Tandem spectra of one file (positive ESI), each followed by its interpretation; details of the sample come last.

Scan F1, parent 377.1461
STRONG (above 33% of base peak): m/z 243.088 [C12H11N4O2+] 377.146 [precursor]
MEDIUM (8-33%): m/z 69.034 [C4H5O+]
WEAK (below 8%): m/z 99.044 [C5H7O2+] 216.077 [C11H10N3O2+] 359.138
Annotation: [M+H]+, C17H20N4O6, C(O)C(O)C(O)C(O)Cn1c2nc(=O)nc(O)c-2nc2cc(C)c(C)cc21, Riboflavin [level 2]. Belongs to Pteridines and derivatives. RT = 148 s

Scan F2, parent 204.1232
STRONG (above 33% of base peak): m/z 86.097 [C5H12N+] 158.118 [C8H16NO2+ (CH2O2 lost)]
MEDIUM (8-33%): m/z 139.982
WEAK (below 8%): m/z 102.055 [C4H8NO2+] 115.058 132.102 [C6H14NO2+ (C3H4O2 lost)]
Annotation: Ion formula C9H18NO4+; adduct and structure open. Likely class: Carboxylic acids and derivatives. RT = 156 s

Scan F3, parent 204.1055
STRONG (above 33% of base peak): m/z 81.070 [C6H9+] 100.112 [C6H14N+] 158.100 [C8H16NS+ (CH2O2 lost)] 187.079 [C9H15O2S+ (NH3 lost)] 204.105 [precursor]
MEDIUM (8-33%): m/z 55.055 [C4H7+] 58.995 [C2H3S+] 73.011 [C3H5S+] 76.022 [C2H6NS+] 83.086 [C6H11+] 86.990 [C3H3OS+] 105.001 [C3H5O2S+ (C6H13N lost)] 115.058 [C6H11S+ (C3H7NO2 lost)]
WEAK (below 8%): m/z 141.073 [C8H13S+ (CH5NO2 lost)]
Annotation: Ion C9H18NO2S+, likely [M+H]+ of C9H17NO2S; structure open. Likely class: Carboxylic acids and derivatives. RT = 170 s.
Ranked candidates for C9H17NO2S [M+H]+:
  2-pentyl-1,3-thiazolidine-4-carboxylic acid, CCCCCC1NC(C(=O)O)CS1: 0.27
  2-pentan-2-yl-1,3-thiazolidine-4-carboxylic acid, CCCC(C)C1NC(C(=O)O)CS1: 0.12
  CC(C)CCC1NC(C(=O)O)CS1 (in silico): 0.04
  CCC(C)CC1NC(C(=O)O)CS1 (in silico): 0.03
  other: 0.54

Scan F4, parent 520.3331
STRONG (above 33% of base peak): m/z 89.060 [C4H9O2+] 133.086 [C6H13O3+]
MEDIUM (8-33%): m/z 87.044 [C4H7O2+] 177.112 [C8H17O4+]
WEAK (below 8%): m/z 70.066
Annotation: Ion formula C22H50NO12+; adduct and structure open. Likely class: Organooxygen compounds. RT = 172 s

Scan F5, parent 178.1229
STRONG (above 33% of base peak): m/z 119.049 [C8H7O+ (C3H9N lost)] 178.123 [precursor]
MEDIUM (8-33%): m/z 58.066 [C3H8N+] 88.022 91.054 [C7H7+ (C4H9NO lost)] 155.975 172.953
WEAK (below 8%): m/z 55.935 73.995 128.951 131.974 146.961 154.942
Annotation: Ion formula C11H16NO+; adduct and structure open. RT = 176 s.
Ranked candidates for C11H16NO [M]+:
  (2-formylphenyl)methyl-trimethylazanium, C[N+](C)(C)Cc1ccccc1C=O: 0.14
  trimethyl(phenacyl)azanium, C[N+](C)(C)CC(=O)c1ccccc1: 0.14
  (3-formylphenyl)methyl-trimethylazanium, C[N+](C)(C)Cc1cccc(C=O)c1: 0.11
  (4-formylphenyl)methyl-trimethylazanium, C[N+](C)(C)Cc1ccc(C=O)cc1: 0.05
  other: 0.56

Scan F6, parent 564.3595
STRONG (above 33% of base peak): m/z 89.060 [C4H9O2+] 133.086 [C6H13O3+]
MEDIUM (8-33%): m/z 70.066
WEAK (below 8%): m/z 72.081 84.081 87.044 [C4H7O2+] 120.081 177.113 [C8H17O4+]
Annotation: Best structure, with high confidence: dodecaethylene glycol, OCCOCCOCCOCCOCCOCCOCCOCCOCCOCCOCCOCCO (C24H50O13, [M+NH4]+). Likely class: Organooxygen compounds. RT = 178 s.
Ranked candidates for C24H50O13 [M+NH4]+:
  dodecaethylene glycol, OCCOCCOCCOCCOCCOCCOCCOCCOCCOCCOCCOCCO: 0.94
  other: 0.06

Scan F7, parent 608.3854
STRONG (above 33% of base peak): m/z 89.060 [C4H9O2+] 133.086 [C6H13O3+]
MEDIUM (8-33%): m/z 70.065 87.044 [C4H7O2+] 177.113 [C8H17O4+]
WEAK (below 8%): m/z 84.045 84.081 86.097 110.072 228.130 599.585
Annotation: Best structure, with high confidence: HO-PEG13-OH, OCCOCCOCCOCCOCCOCCOCCOCCOCCOCCOCCOCCOCCO (C26H54O14, [M+NH4]+). Likely class: Organooxygen compounds. RT = 182 s.
Ranked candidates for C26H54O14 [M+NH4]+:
  HO-PEG13-OH, OCCOCCOCCOCCOCCOCCOCCOCCOCCOCCOCCOCCOCCO: 0.94
  other: 0.06

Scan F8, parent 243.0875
STRONG (above 33% of base peak): m/z 243.088 [precursor]
MEDIUM (8-33%): m/z 172.087 [C10H10N3+ (C2HNO2 lost)] 216.076 [C11H10N3O2+ (HCN lost)]
WEAK (below 8%): m/z 72.004 181.096 197.012 200.082 [C11H10N3O+ (HNCO lost)] 215.023
Annotation: Best structure, with high confidence: lumichrome, Cc1cc2nc3[nH]c(=O)[nH]c(=O)c3nc2cc1C (C12H10N4O2, [M+H]+). Likely class: Pteridines and derivatives. RT = 191 s.
Ranked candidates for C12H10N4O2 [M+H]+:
  lumichrome, Cc1cc2nc3[nH]c(=O)[nH]c(=O)c3nc2cc1C: 0.91
  other: 0.09

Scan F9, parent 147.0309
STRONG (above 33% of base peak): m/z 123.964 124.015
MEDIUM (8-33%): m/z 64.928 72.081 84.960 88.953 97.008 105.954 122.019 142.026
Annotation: No annotation. RT = 192 s

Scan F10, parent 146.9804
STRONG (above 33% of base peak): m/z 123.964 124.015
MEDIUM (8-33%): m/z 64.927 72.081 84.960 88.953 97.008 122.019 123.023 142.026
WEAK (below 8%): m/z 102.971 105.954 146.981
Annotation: No confident match or formula. RT = 204 s

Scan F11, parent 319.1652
STRONG (above 33% of base peak): m/z 148.076 [C9H10NO+] 166.086 [C9H12NO2+] 194.081 [C10H12NO3+]
MEDIUM (8-33%): m/z 273.160 [C16H21N2O2+ (CH2O2 lost)]
WEAK (below 8%): m/z 167.090 231.149 [C14H19N2O+ (C3H4O3 lost)]
Annotation: Ion C17H23N2O4+, likely [M+H]+ of C17H22N2O4; structure open. RT = 209 s

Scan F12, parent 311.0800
STRONG (above 33% of base peak): m/z 108.044 [C6H6NO+] 156.011 [C6H6NO2S+] 156.077 [C6H10N3O2+] 311.080 [precursor]
MEDIUM (8-33%): m/z 92.049 [C6H6N+] 218.023 [C6H8N3O4S+ (C6H7N lost)] 245.103 [C12H13N4O2+ (H2O2S lost)]
WEAK (below 8%): m/z 154.061 [C6H8N3O2+] 155.069 173.058 230.080
Annotation: [M+H]+ of Sulfadimethoxine (C12H14N4O4S); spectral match. COc1cc(NS(=O)(=O)c2ccc(N)cc2)nc(OC)n1 The isomer Sulfadoxine (COc1ncnc(NS(=O)(=O)c2ccc(N)cc2)c1OC) fits about as well. Class: Benzene and substituted derivatives. RT = 213 s

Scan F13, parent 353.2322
STRONG (above 33% of base peak): m/z 83.049 [C5H7O+] 101.060 [C5H9O2+] 111.044 [C6H7O2+] 129.055 [C6H9O3+]
MEDIUM (8-33%): m/z 55.055 [C4H7+] 71.086 [C5H11+] 91.054 [C7H7+] 93.070 [C7H9+] 119.086 [C9H11+] 147.065 [C6H11O4+] 157.101 [C12H13+] 181.086 [C10H13O3+] 189.164 [C14H21+] 317.211 [C20H29O3+ (2 H2O lost)]
Annotation: Ion formula C20H33O5+; adduct and structure open. RT = 231 s

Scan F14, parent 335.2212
STRONG (above 33% of base peak): m/z 101.060 [C5H9O2+] 111.044 [C6H7O2+] 129.055 [C6H9O3+] 147.081 [C10H11O+]
MEDIUM (8-33%): m/z 55.055 [C4H7+] 79.054 [C6H7+] 81.034 83.049 [C5H7O+] 119.085 [C9H11+] 121.065 [C8H9O+] 147.065 [C6H11O4+] 181.086 [C10H13O3+] 191.143 317.211 [C20H29O3+ (H2O lost)]
Annotation: Level 3: related to the [M+H]+ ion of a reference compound, CCC=CCC(O)C=CC1C(O)CC2OC(=CCCCC(=O)O)CC21, with -O (-15.9949 Da). Ion C20H31O4+, neutral C20H30O4. The formula is firmer than the structure. RT = 232 s

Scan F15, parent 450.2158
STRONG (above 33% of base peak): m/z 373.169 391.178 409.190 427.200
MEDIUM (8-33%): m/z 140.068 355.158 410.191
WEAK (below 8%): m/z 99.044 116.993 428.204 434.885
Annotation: Unknown. RT = 233 s

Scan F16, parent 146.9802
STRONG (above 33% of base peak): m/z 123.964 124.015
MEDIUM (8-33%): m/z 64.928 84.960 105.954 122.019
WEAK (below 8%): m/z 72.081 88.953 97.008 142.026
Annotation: Not annotated. RT = 237 s

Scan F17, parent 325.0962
STRONG (above 33% of base peak): m/z 142.061 [C5H8N3O2+] 156.011 [C6H6NO2S+] 325.096 [precursor]
MEDIUM (8-33%): m/z 108.044 [C6H6NO+] 170.092 [C7H12N3O2+] 297.064
WEAK (below 8%): m/z 64.978 92.049 [C6H6N+] 231.087 [C11H11N4O2+ (C2H6O2S lost)]
Annotation: Ion C13H17N4O4S+, likely [M+H]+ of C13H16N4O4S; structure open. Likely class: Benzene and substituted derivatives. RT = 241 s.
Ranked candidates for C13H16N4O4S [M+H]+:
  CCOc1nc(NS(=O)(=O)c2ccc(N)cc2)cc(OC)n1 (in silico): 0.09
  CCOc1cc(NS(=O)(=O)c2ccc(N)cc2)nc(OC)n1 (in silico): 0.05
  CCOc1cc(OC)nc(NS(=O)(=O)c2ccc(N)cc2)n1 (in silico): 0.03
  other: 0.83

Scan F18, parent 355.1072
STRONG (above 33% of base peak): m/z 259.119 [C13H15N4O2+ (CH4O3S lost)] 305.070 [C13H13N4O3S+ (CH6O2 lost)]
MEDIUM (8-33%): m/z 200.082 [C11H10N3O+] 243.087 [C12H11N4O2+] 244.095 [C12H12N4O2+•] 257.103 [C13H13N4O2+ (CH6O3S lost)] 323.081 [C13H15N4O4S+ (CH4O lost)]
WEAK (below 8%): m/z 101.060 [C5H9O2+] 129.055 [C6H9O3+] 168.077 [C7H10N3O2+] 186.066 [C10H8N3O+] 229.071 [C11H9N4O2+] 260.122 306.072
Annotation: Ion C14H19N4O5S+, likely [M+H]+ of C14H18N4O5S; structure open. RT = 243 s

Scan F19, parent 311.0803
STRONG (above 33% of base peak): m/z 108.044 [C6H6NO+] 156.011 [C6H6NO2S+] 156.077 [C6H10N3O2+] 311.080 [precursor]
MEDIUM (8-33%): m/z 92.049 [C6H6N+] 218.024 [C6H8N3O4S+ (C6H7N lost)] 245.103 [C12H13N4O2+ (H2O2S lost)]
WEAK (below 8%): m/z 68.050 110.060 [C6H8NO+] 154.061 [C6H8N3O2+] 155.069 173.058 230.080
Annotation: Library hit: Sulfadimethoxine; C12H14N4O4S; [M+H]+; COc1cc(NS(=O)(=O)c2ccc(N)cc2)nc(OC)n1. Ambiguous: Sulfadoxine (COc1ncnc(NS(=O)(=O)c2ccc(N)cc2)c1OC) fits too. Compound class: Benzenoids > Benzene and substituted derivatives. RT = 243 s

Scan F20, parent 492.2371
STRONG (above 33% of base peak): m/z 57.070 [C4H9+] 69.070 [C5H9+] 71.086 [C5H11+] 105.000 [C3H5O2S+] 130.032 [C5H8NOS+] 144.011 [C5H6NO2S+] 148.043 [C5H10NO2S+] 216.033 [C8H10NO4S+] 234.043 [C8H12NO5S+] 260.168 [C13H26NO2S+] 363.195 [C16H31N2O5S+] 417.205 [C19H33N2O6S+ (C2H5NO2 lost)]
MEDIUM (8-33%): m/z 111.117 [C8H15+] 116.016 [C4H6NOS+]
Annotation: Ion C21H38N3O8S+, likely [M+H]+ of C21H37N3O8S; structure open. Likely class: Carboxylic acids and derivatives. RT = 260 s.
Ranked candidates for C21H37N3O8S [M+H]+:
  CCCCC(CC)COC(=O)CCSCC(NC(=O)CCC(N)C(=O)O)C(=O)NCC(=O)O (in silico): 0.13
  CCCCCCCCOC(=O)CCSCC(NC(=O)CCC(N)C(=O)O)C(=O)NCC(=O)O (in silico): 0.04
  other: 0.83

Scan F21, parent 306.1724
STRONG (above 33% of base peak): m/z 71.086 [C5H11+] 105.001 [C3H5O2S+] 177.022 [C6H9O4S+]
MEDIUM (8-33%): m/z 57.070 [C4H9+] 69.070 [C5H9+] 111.117 [C8H15+] 148.043 [C5H10NO2S+] 194.048 [C6H12NO4S+] 306.172 [precursor]
WEAK (below 8%): m/z 113.132 [C8H17+] 130.032 [C5H8NOS+]
Annotation: Ion C14H28NO4S+, likely [M+H]+ of C14H27NO4S; structure open. Likely class: Carboxylic acids and derivatives. RT = 260 s.
Ranked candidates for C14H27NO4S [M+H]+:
  CCCCC(CC)COC(=O)CCSCC(N)C(=O)O (in silico): 0.18
  CC(C)CCCCCOC(=O)CCSCC(N)C(=O)O (in silico): 0.03
  CCCCCCCCOC(=O)CCSCC(N)C(=O)O (in silico): 0.03
  other: 0.76

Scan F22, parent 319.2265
STRONG (above 33% of base peak): m/z 87.044 [C4H7O2+] 131.086 [C10H11+] 157.102 [C12H13+] 171.117 [C13H15+] 275.200 [C18H27O2+ (C2H4O lost)] 283.206 [C20H27O+ (2 H2O lost)] 301.216 [C20H29O2+ (H2O lost)] 319.225 [precursor]
MEDIUM (8-33%): m/z 105.070 [C8H9+] 117.070 [C9H9+] 185.096 187.112 [C13H15O+] 199.112 257.189 [C18H25O+ (C2H6O2 lost)]
Annotation: Ion formula C20H31O3+; adduct and structure open. RT = 264 s

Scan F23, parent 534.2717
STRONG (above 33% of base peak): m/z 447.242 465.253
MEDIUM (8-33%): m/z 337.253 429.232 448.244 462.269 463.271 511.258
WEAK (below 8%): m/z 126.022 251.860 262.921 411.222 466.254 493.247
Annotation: No confident match or formula. RT = 270 s

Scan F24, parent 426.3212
STRONG (above 33% of base peak): m/z 355.264 [C24H35O2+ (H9NO3 lost)]
MEDIUM (8-33%): m/z 356.267 373.274 [C24H37O3+ (2 H2O + NH3 lost)]
WEAK (below 8%): m/z 145.101 [C11H13+] 159.117 [C12H15+] 199.148 [C15H19+] 213.164 [C16H21+] 245.154 319.242 337.253 [C24H33O+ (H11NO4 lost)] 374.277
Annotation: [M+NH4]+ of cholic acid (C24H40O5); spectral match. CC(CCC(=O)O)C1CCC2C3C(O)CC4CC(O)CCC4(C)C3CC(O)C12C. Belongs to Lipids and lipid-like molecules > Steroids and steroid derivatives. RT = 295 s

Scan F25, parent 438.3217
STRONG (above 33% of base peak): m/z 355.263 [C24H35O2+ (CH9NO3 lost)]
MEDIUM (8-33%): m/z 356.268 373.276
WEAK (below 8%): m/z 145.102 [C11H13+] 213.163 [C16H21+] 245.154 337.254 [C24H33O+]
Annotation: Ion formula C25H44NO5+; adduct and structure open. Likely class: Steroids and steroid derivatives. RT = 296 s

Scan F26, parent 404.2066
STRONG (above 33% of base peak): m/z 105.070 [C8H9+] 121.065 [C8H9O+]
MEDIUM (8-33%): m/z 69.034 [C4H5O+]
WEAK (below 8%): m/z 93.070 [C7H9+] 106.073 129.055 [C6H9O3+] 147.065 [C6H11O4+]
Annotation: Ion C22H30NO6+, likely [M+NH4]+ of C22H26O6; structure open. RT = 302 s.
Ranked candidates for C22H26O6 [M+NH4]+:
  Cc1ccc(C2OC3COC(c4ccc(C)cc4)OC3C(C(O)CO)O2)cc1: 0.47
  Cc1ccc(C2OCC(C(O)C(O)C3COC(c4ccc(C)cc4)O3)O2)cc1: 0.09
  Cc1ccccc1C1OC2COC(c3ccccc3C)OC2C(C(O)CO)O1: 0.04
  Cc1ccc(C2OCC(C3OC(c4ccc(C)cc4)OC3C(O)CO)O2)cc1: 0.03
  other: 0.37

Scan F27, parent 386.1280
STRONG (above 33% of base peak): m/z 105.070 [C8H9+] 229.108 [C12H13N4O+] 386.128 [precursor]
MEDIUM (8-33%): m/z 156.011 [C6H6NO2S+] 230.116 [C12H14N4O+•] 231.124 [C12H15N4O+]
WEAK (below 8%): m/z 85.029 [C4H5O2+] 106.065 [C7H8N+] 108.044 [C6H6NO+] 121.065 [C8H9O+] 232.929 293.070 [C12H13N4O3S+ (C6H7N lost)] 311.082 320.151 [C18H18N5O+ (H2O2S lost)]
Annotation: Ion C18H20N5O3S+, likely [M+H]+ of C18H19N5O3S; structure open. RT = 305 s

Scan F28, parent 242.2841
STRONG (above 33% of base peak): m/z 242.284 [precursor]
MEDIUM (8-33%): m/z 57.070 [C4H9+] 71.086 [C5H11+] 130.159 [C8H20N+]
WEAK (below 8%): m/z 50.965 131.974 156.999 177.979
Annotation: Ion formula C16H36N+; adduct and structure open. Likely class: Organonitrogen compounds. RT = 320 s

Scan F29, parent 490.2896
STRONG (above 33% of base peak): m/z 104.107 [C5H14NO+] 431.216 [C19H37NaO7P+ (C3H9N lost)]
MEDIUM (8-33%): m/z 86.096 [C5H12N+] 146.982 [C2H5NaO4P+] 285.241
WEAK (below 8%): m/z 490.294 [precursor]
Annotation: [M+Na]+ of LPC 14:0, C22H46NO7P; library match, given at the level the spectrum supports. Belongs to lysophosphatidylcholine. RT = 338 s

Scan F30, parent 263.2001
STRONG (above 33% of base peak): m/z 79.054 [C6H7+] 81.070 [C6H9+] 91.054 [C7H7+] 93.070 [C7H9+] 105.070 [C8H9+] 107.086 [C8H11+] 119.086 [C9H11+] 121.101 [C9H13+] 133.101 [C10H13+] 147.117 [C11H15+] 161.096 [C11H13O+] 161.132 [C12H17+] 175.112 [C12H15O+ (C5H12O lost)] 263.201 [precursor]
Annotation: Ion formula C17H27O2+; adduct and structure open. RT = 345 s

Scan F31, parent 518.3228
STRONG (above 33% of base peak): m/z 104.107 [C5H14NO+] 184.073 [C5H15NO4P+]
MEDIUM (8-33%): m/z 86.097 [C5H12N+]
WEAK (below 8%): m/z 125.000 [C2H6O4P+] 518.324 [precursor]
Annotation: Lipid: LPC 18:3 (C26H48NO7P, [M+H]+). RT = 346 s

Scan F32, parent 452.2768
STRONG (above 33% of base peak): m/z 311.257 [C19H35O3+]
MEDIUM (8-33%): m/z 62.060 [C2H8NO+] 312.261
WEAK (below 8%): m/z 69.070 [C5H9+] 81.070 [C6H9+] 95.086 [C7H11+]
Annotation: LPE 16:1, C21H42NO7P, [M+H]+; lysophosphatidylethanolamine by its class-specific fragments. RT = 346 s

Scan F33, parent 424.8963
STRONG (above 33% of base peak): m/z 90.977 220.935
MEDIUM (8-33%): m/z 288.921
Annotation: Not annotated. RT = 352 s
